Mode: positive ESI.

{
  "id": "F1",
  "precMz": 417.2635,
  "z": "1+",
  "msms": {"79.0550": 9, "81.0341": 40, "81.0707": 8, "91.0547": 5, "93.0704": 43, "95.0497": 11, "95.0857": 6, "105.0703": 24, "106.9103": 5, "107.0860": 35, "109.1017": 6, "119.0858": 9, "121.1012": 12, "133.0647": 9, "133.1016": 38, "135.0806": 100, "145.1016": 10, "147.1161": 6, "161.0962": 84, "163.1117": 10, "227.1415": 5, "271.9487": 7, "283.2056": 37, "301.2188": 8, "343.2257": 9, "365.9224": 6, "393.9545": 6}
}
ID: The ion is C25H37O5+. (p = 1.00). Collision energy 27.5.
Annotated peaks: 283.2056: C20H27O+; 163.1117: C11H15O+; 161.0962: C11H13O+; 147.1161: C11H15+; 145.1016: C11H13+; 135.0806: C9H11O+; 133.1016: C10H13+; 133.0647: C9H9O+; 121.1012: C9H13+; 119.0858: C9H11+; 109.1017: C8H13+; 107.0860: C8H11+; 105.0703: C8H9+; 95.0857: C7H11+; 95.0497: C6H7O+; 93.0704: C7H9+; 91.0547: C7H7+; 81.0707: C6H9+; 81.0341: C5H5O+; 79.0550: C6H7+

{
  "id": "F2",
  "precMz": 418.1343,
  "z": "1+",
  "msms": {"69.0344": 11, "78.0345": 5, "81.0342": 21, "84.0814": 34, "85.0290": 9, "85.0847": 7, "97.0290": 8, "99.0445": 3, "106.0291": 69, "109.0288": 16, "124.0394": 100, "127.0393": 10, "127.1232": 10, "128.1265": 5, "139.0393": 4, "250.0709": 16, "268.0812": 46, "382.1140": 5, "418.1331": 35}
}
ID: The ion is C17H24NO11+. (p = 0.95). Collision energy 27.5.
Annotated peaks: 418.1331: C17H24NO11+ (precursor); 382.1140: C17H20NO9+ loss of 2 H2O; 268.0812: C12H14NO6+; 250.0709: C12H12NO5+; 127.0393: C6H7O3+; 124.0394: C6H6NO2+; 109.0288: C6H5O2+; 106.0291: C6H4NO+; 97.0290: C5H5O2+; 85.0290: C4H5O2+; 84.0814: C5H10N+; 81.0342: C5H5O+; 78.0345: C5H4N+; 69.0344: C4H5O+

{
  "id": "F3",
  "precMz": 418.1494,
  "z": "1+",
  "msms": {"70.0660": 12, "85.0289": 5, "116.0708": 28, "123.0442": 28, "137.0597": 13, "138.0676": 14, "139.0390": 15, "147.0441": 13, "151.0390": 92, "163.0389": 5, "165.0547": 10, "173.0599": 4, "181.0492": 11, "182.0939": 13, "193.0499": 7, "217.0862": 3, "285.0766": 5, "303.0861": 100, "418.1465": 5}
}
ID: C21H24NO8+; most likely C21H23NO8 as [M+H]+. No structure assigned. Likely class: Flavonoids. (p = 0.96). Collision energy 27.5.
Structure candidates for C21H23NO8 [M+H]+, most likely first: O=C(O)C1CCCN1Cc1c(O)cc(O)c2c1OC(c1ccc(O)c(O)c1)C(O)C2 (in silico): 0.17; none of these: 0.83
Annotated peaks: 418.1465: C21H24NO8+ (precursor); 303.0861: C16H15O6+; 285.0766: C16H13O5+; 193.0499: C10H9O4+; 182.0939: C10H14O3+•; 181.0492: C9H9O4+; 165.0547: C9H9O3+; 163.0389: C9H7O3+; 151.0390: C8H7O3+; 147.0441: C9H7O2+; 139.0390: C7H7O3+; 138.0676: C8H10O2+•; 137.0597: C8H9O2+; 123.0442: C7H7O2+; 116.0708: C5H10NO2+; 85.0289: C4H5O2+; 70.0660: C4H8N+

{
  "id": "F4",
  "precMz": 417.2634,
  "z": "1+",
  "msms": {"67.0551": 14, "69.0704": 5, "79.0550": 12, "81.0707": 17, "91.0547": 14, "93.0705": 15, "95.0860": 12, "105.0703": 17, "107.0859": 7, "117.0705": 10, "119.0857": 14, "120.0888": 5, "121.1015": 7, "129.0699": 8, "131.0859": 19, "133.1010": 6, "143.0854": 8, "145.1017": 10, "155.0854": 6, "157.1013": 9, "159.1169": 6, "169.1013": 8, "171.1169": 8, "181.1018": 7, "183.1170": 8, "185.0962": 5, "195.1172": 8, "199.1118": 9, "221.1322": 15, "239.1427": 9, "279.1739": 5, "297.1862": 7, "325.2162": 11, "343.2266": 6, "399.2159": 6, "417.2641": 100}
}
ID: The ion is C25H37O5+. (p = 0.99). Collision energy 27.5.
Annotated peaks: 417.2641: C25H37O5+ (precursor); 343.2266: C22H31O3+ loss of C3H6O2; 325.2162: C22H29O2+ loss of C3H8O3; 297.1862: C20H25O2+; 239.1427: C17H19O+; 221.1322: C17H17+; 199.1118: C14H15O+; 195.1172: C15H15+; 185.0962: C13H13O+; 183.1170: C14H15+; 181.1018: C14H13+; 171.1169: C13H15+; 169.1013: C13H13+; 159.1169: C12H15+; 157.1013: C12H13+; 155.0854: C12H11+; 145.1017: C11H13+; 143.0854: C11H11+; 133.1010: C10H13+; 131.0859: C10H11+; 129.0699: C10H9+; 121.1015: C9H13+; 119.0857: C9H11+; 117.0705: C9H9+; 107.0859: C8H11+; 105.0703: C8H9+; 95.0860: C7H11+; 93.0705: C7H9+; 91.0547: C7H7+; 81.0707: C6H9+; 79.0550: C6H7+; 69.0704: C5H9+; 67.0551: C5H7+

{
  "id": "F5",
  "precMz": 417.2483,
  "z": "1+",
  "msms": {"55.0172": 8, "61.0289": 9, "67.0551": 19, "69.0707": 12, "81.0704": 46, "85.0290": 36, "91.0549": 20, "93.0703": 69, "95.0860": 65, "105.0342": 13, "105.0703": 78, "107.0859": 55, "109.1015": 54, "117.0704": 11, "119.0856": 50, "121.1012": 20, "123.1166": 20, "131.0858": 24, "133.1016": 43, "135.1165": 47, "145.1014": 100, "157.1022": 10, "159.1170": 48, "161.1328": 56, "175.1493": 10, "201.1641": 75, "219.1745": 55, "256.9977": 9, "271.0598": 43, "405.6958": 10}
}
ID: C21H37O8+; most likely C21H36O8 as [M+H]+. No structure assigned. (p = 0.83). Collision energy 27.5.
Annotated peaks: 219.1745: C15H23O+; 201.1641: C15H21+; 161.1328: C12H17+; 159.1170: C12H15+; 157.1022: C12H13+; 145.1014: C11H13+; 135.1165: C10H15+; 133.1016: C10H13+; 131.0858: C10H11+; 123.1166: C9H15+; 121.1012: C9H13+; 119.0856: C9H11+; 117.0704: C9H9+; 109.1015: C8H13+; 107.0859: C8H11+; 105.0703: C8H9+; 105.0342: C7H5O+; 95.0860: C7H11+; 93.0703: C7H9+; 91.0549: C7H7+; 85.0290: C4H5O2+; 81.0704: C6H9+; 69.0707: C5H9+; 67.0551: C5H7+; 61.0289: C2H5O2+; 55.0172: C3H3O+

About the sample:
Species named by the depositors: Taxus wallichiana var. chinensis
Acquired on: Q Exactive
Data set: Reference metabolome of Taxus wallichiana var. chinensis, several tissues, redundant spectra removed
